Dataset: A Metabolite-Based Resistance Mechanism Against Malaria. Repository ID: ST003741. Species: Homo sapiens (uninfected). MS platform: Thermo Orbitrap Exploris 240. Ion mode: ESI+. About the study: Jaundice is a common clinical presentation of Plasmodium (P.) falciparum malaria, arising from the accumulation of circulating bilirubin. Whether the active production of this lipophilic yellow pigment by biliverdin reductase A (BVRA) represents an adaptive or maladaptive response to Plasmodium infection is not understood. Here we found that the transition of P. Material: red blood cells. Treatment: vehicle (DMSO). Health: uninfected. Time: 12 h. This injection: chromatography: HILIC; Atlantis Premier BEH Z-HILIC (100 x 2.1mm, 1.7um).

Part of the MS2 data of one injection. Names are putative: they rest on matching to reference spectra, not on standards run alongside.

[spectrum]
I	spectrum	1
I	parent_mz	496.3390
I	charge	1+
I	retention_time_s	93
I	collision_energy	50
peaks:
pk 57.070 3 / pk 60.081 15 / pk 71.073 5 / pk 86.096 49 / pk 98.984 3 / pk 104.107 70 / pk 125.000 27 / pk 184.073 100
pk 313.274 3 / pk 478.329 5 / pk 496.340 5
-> lysophosphatidylcholine; LPC 16:0; C24H50NO7P; [M+H]+. The spectrum gives chain length, not branching or attachment site.
Fragment ions: m/z 60.081 C3H10N+ | m/z 86.096 C5H12N+ | m/z 104.107 C5H14NO+ | m/z 125.000 C2H6O4P+ | m/z 184.073 C5H15NO4P+ | m/z 478.329 C24H49NO6P+ | m/z 496.340 precursor

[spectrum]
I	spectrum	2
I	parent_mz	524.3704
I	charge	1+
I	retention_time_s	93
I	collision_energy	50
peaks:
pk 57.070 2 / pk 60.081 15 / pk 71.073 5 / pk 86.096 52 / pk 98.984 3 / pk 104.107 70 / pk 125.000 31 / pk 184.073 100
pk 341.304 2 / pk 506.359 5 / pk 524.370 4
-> Lipid: LPC 18:0 (C26H54NO7P, [M+H]+). The spectrum gives chain length, not branching or attachment site.
Fragment ions: m/z 60.081 C3H10N+ | m/z 86.096 C5H12N+ | m/z 104.107 C5H14NO+ | m/z 125.000 C2H6O4P+ | m/z 184.073 C5H15NO4P+ | m/z 506.359 C26H53NO6P+ | m/z 524.370 precursor

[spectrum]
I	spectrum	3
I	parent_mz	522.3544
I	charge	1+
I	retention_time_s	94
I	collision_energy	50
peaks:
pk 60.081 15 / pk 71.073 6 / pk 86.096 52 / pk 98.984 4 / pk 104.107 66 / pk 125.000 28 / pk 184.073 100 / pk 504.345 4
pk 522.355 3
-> Level 3: LPC 18:1 | C26H52NO7P | [M+H]+. Double-bond position and branching are not determined.
Fragment ions: m/z 60.081 C3H10N+ | m/z 86.096 C5H12N+ | m/z 98.984 H4O4P+ | m/z 104.107 C5H14NO+ | m/z 125.000 C2H6O4P+ | m/z 184.073 C5H15NO4P+ | m/z 522.355 precursor

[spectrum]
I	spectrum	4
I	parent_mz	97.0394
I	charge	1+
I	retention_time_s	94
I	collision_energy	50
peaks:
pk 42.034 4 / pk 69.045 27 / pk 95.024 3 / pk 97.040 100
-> Likely formula C4H4N2O ([M+H]+, ion C4H5N2O+).
Fragment ions: m/z 42.034 C2H4N+ | m/z 69.045 C3H5N2+ | m/z 97.040 precursor
Ranked candidates for C4H4N2O [M+H]+: 1H-imidazole-5-carbaldehyde, O=Cc1cnc[nH]1 (0.49) | not listed (0.51)

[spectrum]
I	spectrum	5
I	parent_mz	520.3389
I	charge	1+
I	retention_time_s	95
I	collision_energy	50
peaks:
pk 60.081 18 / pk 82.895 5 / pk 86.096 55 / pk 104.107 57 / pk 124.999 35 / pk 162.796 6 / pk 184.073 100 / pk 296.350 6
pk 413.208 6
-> lysophosphatidylcholine; LPC 18:2; C26H50NO7P; [M+H]+. Double-bond position and branching are not determined.
Fragment ions: m/z 60.081 C3H10N+ | m/z 86.096 C5H12N+ | m/z 104.107 C5H14NO+ | m/z 124.999 C2H6O4P+ | m/z 184.073 C5H15NO4P+

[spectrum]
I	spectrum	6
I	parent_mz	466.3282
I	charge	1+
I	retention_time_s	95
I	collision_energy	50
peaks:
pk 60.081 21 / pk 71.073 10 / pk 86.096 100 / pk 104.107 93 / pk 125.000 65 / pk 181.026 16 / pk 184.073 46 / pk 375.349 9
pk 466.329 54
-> [M+H]+ of LPC O-15:1, C23H48NO6P.
Fragment ions: m/z 60.081 C3H10N+ | m/z 86.096 C5H12N+ | m/z 104.107 C5H14NO+ | m/z 125.000 C2H6O4P+ | m/z 181.026 C5H10O5P+ | m/z 184.073 C5H15NO4P+ | m/z 466.329 precursor

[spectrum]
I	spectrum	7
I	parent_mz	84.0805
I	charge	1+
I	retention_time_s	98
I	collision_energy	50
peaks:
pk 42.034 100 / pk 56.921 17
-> Composition C5H10N+; not identified further. May be an in-source fragment.
Fragment ions: m/z 42.034 C2H4N+

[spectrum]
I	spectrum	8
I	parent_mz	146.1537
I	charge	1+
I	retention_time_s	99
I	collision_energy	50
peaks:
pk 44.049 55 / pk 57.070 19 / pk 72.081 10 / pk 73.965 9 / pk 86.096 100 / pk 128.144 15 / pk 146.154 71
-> Likely formula C8H19NO ([M+H]+, ion C8H20NO+).
Fragment ions: m/z 44.049 C2H6N+ | m/z 57.070 C4H9+ | m/z 72.081 C4H10N+ | m/z 86.096 C5H12N+ | m/z 128.144 C8H18N+ | m/z 146.154 precursor
Ranked candidates for C8H19NO [M+H]+: N,N-dibutylhydroxylamine, CCCCN(O)CCCC (0.07) | 4-(butylamino)butan-2-ol, CCCCNCCC(C)O (0.06) | not listed (0.87)

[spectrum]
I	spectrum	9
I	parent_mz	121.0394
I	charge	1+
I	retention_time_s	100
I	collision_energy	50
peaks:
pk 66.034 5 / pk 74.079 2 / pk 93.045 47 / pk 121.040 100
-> Composition C6H5N2O+; not identified further.
Fragment ions: m/z 66.034 C4H4N+ | m/z 93.045 C5H5N2+ | m/z 121.040 precursor

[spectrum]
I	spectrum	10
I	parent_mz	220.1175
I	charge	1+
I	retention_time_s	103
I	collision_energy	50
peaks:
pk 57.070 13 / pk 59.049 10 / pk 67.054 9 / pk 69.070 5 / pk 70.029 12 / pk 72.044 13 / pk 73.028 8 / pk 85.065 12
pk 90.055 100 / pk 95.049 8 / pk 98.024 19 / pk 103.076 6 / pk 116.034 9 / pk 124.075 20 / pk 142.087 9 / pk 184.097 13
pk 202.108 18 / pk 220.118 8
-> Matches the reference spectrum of pantothenic acid. Formula C9H17NO5, ion [M+H]+, structure CC(C)(CO)C(O)C(=O)NCCC(=O)O. Stereochemistry is not determined.
Fragment ions: m/z 57.070 C4H9+ | m/z 59.049 C3H7O+ | m/z 67.054 C5H7+ | m/z 69.070 C5H9+ | m/z 70.029 C3H4NO+ | m/z 72.044 C3H6NO+ | m/z 73.028 C3H5O2+ | m/z 85.065 C5H9O+ | m/z 90.055 C3H8NO2+ | m/z 95.049 C6H7O+ | m/z 98.024 C4H4NO2+ | m/z 103.076 C5H11O2+ from *C(O)C(C)(C)CO | m/z 116.034 C4H6NO3+ from *C(=O)NCCC(=O)O | m/z 124.075 C7H10NO+ | m/z 142.087 C7H12NO2+ | m/z 184.097 C9H14NO3+ | m/z 202.108 C9H16NO4+ | m/z 220.118 precursor

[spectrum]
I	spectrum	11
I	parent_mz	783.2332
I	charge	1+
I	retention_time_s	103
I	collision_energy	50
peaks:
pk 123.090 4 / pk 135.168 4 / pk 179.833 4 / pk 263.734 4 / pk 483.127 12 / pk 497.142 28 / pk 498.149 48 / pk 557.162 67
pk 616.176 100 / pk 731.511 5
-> Not annotated.

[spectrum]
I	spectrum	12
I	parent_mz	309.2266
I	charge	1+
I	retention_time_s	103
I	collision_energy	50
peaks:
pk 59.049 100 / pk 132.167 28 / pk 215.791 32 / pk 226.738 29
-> Composition C15H33O6+; not identified further.
Fragment ions: m/z 59.049 C3H7O+
Ranked candidates for C15H32O6 [M+H]+: PPG (5), CC(O)COC(C)COC(C)COC(C)COC(C)CO (0.42) | not listed (0.58)

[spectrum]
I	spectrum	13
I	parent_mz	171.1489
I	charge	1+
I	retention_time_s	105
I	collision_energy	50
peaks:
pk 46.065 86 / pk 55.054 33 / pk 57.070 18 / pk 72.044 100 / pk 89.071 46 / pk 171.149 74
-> Likely formula C9H18N2O ([M+H]+, ion C9H19N2O+). Class: Organic carbonic acids and derivatives.
Fragment ions: m/z 46.065 C2H8N+ | m/z 55.054 C4H7+ | m/z 57.070 C4H9+ | m/z 72.044 C3H6NO+ | m/z 89.071 C3H9N2O+ | m/z 171.149 precursor
Ranked candidates for C9H18N2O [M+H]+: 3-Cyclohexyl-1,1-dimethylurea, CN(C)C(=O)NC1CCCCC1 (0.19) | not listed (0.81)

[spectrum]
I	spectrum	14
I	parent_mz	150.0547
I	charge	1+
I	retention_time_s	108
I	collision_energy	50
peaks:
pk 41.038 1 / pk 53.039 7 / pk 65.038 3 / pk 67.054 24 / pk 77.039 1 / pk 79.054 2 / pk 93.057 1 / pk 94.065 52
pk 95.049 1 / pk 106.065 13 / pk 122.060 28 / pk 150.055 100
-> Composition C8H8NO2+; not identified further. Class: Pyridines and derivatives.
Fragment ions: m/z 53.039 C4H5+ | m/z 65.038 C5H5+ | m/z 67.054 C5H7+ | m/z 79.054 C6H7+ | m/z 94.065 C6H8N+ | m/z 106.065 C7H8N+ | m/z 122.060 C7H8NO+ | m/z 150.055 precursor

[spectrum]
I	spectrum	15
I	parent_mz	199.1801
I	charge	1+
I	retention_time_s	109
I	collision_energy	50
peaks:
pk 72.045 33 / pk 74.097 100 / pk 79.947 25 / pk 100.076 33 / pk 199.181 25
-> Likely formula C11H22N2O ([M+H]+, ion C11H23N2O+). Class: Organic carbonic acids and derivatives.
Fragment ions: m/z 72.045 C3H6NO+ | m/z 74.097 C4H12N+ | m/z 100.076 C5H10NO+ | m/z 199.181 precursor
Ranked candidates for C11H22N2O [M+H]+: 3-cyclohexyl-1,1-diethylurea, CCN(CC)C(=O)NC1CCCCC1 (0.20) | not listed (0.80)

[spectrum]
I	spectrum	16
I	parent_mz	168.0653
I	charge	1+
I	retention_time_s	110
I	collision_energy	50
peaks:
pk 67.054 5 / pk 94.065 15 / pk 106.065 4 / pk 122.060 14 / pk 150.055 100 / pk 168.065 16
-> Likely formula C8H9NO3 ([M+H]+, ion C8H10NO3+).
Fragment ions: m/z 67.054 C5H7+ | m/z 94.065 C6H8N+ | m/z 122.060 C7H8NO+ | m/z 150.055 C8H8NO2+ | m/z 168.065 precursor
Ranked candidates for C8H9NO3 [M+H]+: Pyridoxal, Cc1ncc(CO)c(C=O)c1O (0.15) | not listed (0.85)

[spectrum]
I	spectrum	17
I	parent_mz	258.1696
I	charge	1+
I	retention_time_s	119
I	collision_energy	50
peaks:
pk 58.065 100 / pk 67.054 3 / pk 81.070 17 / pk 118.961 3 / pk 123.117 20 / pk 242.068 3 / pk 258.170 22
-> Composition C13H24NO4+; not identified further.
Fragment ions: m/z 58.065 C3H8N+ | m/z 81.070 C6H9+ | m/z 123.117 C9H15+ | m/z 258.170 precursor

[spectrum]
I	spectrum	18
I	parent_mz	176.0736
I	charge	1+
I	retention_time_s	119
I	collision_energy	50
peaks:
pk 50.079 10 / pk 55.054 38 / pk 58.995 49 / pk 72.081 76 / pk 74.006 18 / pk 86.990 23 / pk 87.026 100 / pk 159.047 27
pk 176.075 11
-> Composition C7H14NO2S+; not identified further.
Fragment ions: m/z 55.054 C4H7+ | m/z 58.995 C2H3S+ | m/z 72.081 C4H10N+ | m/z 74.006 C2H4NS+ | m/z 86.990 C3H3OS+ | m/z 87.026 C4H7S+ | m/z 159.047 C7H11O2S+ | m/z 176.075 precursor

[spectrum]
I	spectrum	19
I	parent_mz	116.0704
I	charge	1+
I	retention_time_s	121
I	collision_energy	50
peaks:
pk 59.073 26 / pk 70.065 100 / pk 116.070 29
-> Best structure, with high confidence: Proline, O=C(O)C1CCCN1 (C5H9NO2, [M+H]+). Class: Carboxylic acids and derivatives.
Fragment ions: m/z 70.065 C4H8N+ pyrrolinium (proline/pyrrolidine immonium) | m/z 116.070 precursor
Ranked candidates for C5H9NO2 [M+H]+: Proline, O=C(O)C1CCCN1 (0.91) | not listed (0.09)

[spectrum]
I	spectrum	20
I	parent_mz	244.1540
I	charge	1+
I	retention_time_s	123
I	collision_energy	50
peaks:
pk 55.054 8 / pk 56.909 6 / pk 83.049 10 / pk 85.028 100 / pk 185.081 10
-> Composition C12H22NO4+; not identified further.
Fragment ions: m/z 55.054 C4H7+ | m/z 83.049 C5H7O+ | m/z 85.028 C4H5O2+ | m/z 185.081 C9H13O4+

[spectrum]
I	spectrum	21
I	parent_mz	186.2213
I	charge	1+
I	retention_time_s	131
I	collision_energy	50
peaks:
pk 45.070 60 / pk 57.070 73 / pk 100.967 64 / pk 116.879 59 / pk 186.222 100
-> Composition C12H28N+; not identified further. Class: Organonitrogen compounds.
Fragment ions: m/z 45.070 C3H9+ | m/z 57.070 C4H9+ | m/z 186.222 precursor

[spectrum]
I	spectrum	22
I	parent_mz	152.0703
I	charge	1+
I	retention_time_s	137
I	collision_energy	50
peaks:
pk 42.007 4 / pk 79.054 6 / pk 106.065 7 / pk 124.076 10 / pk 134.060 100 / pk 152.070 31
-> Composition C8H10NO2+; not identified further.
Fragment ions: m/z 79.054 C6H7+ | m/z 106.065 C7H8N+ | m/z 124.076 C7H10NO+ | m/z 134.060 C8H8NO+ | m/z 152.070 precursor

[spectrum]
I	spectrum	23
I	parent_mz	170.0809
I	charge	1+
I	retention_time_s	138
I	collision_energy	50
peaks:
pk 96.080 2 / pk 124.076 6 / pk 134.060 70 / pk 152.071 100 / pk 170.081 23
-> Level 2: pyridoxine | C8H11NO3 | [M+H]+ | Cc1ncc(CO)c(CO)c1O. Compound class: Pyridines and derivatives.
Fragment ions: m/z 96.080 C6H10N+ | m/z 124.076 C7H10NO+ | m/z 134.060 C8H8NO+ | m/z 152.071 C8H10NO2+ | m/z 170.081 precursor

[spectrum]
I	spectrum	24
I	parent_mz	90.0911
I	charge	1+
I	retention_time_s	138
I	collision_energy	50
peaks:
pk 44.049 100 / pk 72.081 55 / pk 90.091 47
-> Likely formula C4H11NO ([M+H]+, ion C4H12NO+). Class: Organonitrogen compounds.
Fragment ions: m/z 44.049 C2H6N+ | m/z 72.081 C4H10N+ | m/z 90.091 precursor
Ranked candidates for C4H11NO [M+H]+: 2-(ethylamino)ethanol, CCNCCO (0.27) | Dimethylethanolamine, CN(C)CCO (0.25) | 3-(methylamino)propan-1-ol, CNCCCO (0.05) | not listed (0.43)

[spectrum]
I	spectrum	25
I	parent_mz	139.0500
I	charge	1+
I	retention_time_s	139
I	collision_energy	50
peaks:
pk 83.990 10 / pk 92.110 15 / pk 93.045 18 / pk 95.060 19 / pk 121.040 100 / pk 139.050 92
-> Likely formula C6H6N2O2 ([M+H]+, ion C6H7N2O2+).
Fragment ions: m/z 93.045 C5H5N2+ | m/z 95.060 C5H7N2+ | m/z 121.040 C6H5N2O+ | m/z 139.050 precursor
Ranked candidates for C6H6N2O2 [M+H]+: Urocanic acid, O=C(O)C=Cc1cnc[nH]1 (0.37) | 2-aminonicotinic acid, Nc1ncccc1C(=O)O (0.04) | not listed (0.59)

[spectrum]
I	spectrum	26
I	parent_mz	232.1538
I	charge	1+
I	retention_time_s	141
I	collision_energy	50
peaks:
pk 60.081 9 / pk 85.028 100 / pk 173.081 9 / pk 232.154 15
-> Level 3: CAR 4:0 | C11H21NO4 | [M+H]+.
Fragment ions: m/z 60.081 C3H10N+ | m/z 85.028 C4H5O2+ | m/z 173.081 C8H13O4+ | m/z 232.154 precursor

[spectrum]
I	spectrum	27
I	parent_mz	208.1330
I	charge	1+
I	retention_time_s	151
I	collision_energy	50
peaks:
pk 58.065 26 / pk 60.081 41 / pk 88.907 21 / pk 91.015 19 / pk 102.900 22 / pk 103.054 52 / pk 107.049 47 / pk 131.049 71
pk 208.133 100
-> Composition C12H18NO2+; not identified further.
Fragment ions: m/z 58.065 C3H8N+ | m/z 60.081 C3H10N+ | m/z 103.054 C8H7+ | m/z 107.049 C7H7O+ | m/z 131.049 C9H7O+ | m/z 208.133 precursor

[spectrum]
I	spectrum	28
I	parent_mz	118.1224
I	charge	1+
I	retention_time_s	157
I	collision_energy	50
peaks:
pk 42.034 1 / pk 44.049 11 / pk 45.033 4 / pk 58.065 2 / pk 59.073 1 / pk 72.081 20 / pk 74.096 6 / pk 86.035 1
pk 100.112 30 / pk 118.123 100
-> Putatively N,N-Diethylethanolamine (C6H15NO, [M+H]+): CCN(CC)CCO. (Organonitrogen compounds).
Fragment ions: m/z 44.049 C2H6N+ | m/z 45.033 C2H5O+ | m/z 72.081 C4H10N+ | m/z 74.096 C4H12N+ | m/z 100.112 C6H14N+ | m/z 118.123 precursor

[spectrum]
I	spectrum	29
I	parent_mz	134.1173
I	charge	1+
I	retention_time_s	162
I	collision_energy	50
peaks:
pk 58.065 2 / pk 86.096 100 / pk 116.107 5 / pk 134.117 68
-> Composition C6H16NO2+; not identified further. Class: Organonitrogen compounds.
Fragment ions: m/z 86.096 C5H12N+ | m/z 116.107 C6H14NO+ | m/z 134.117 precursor
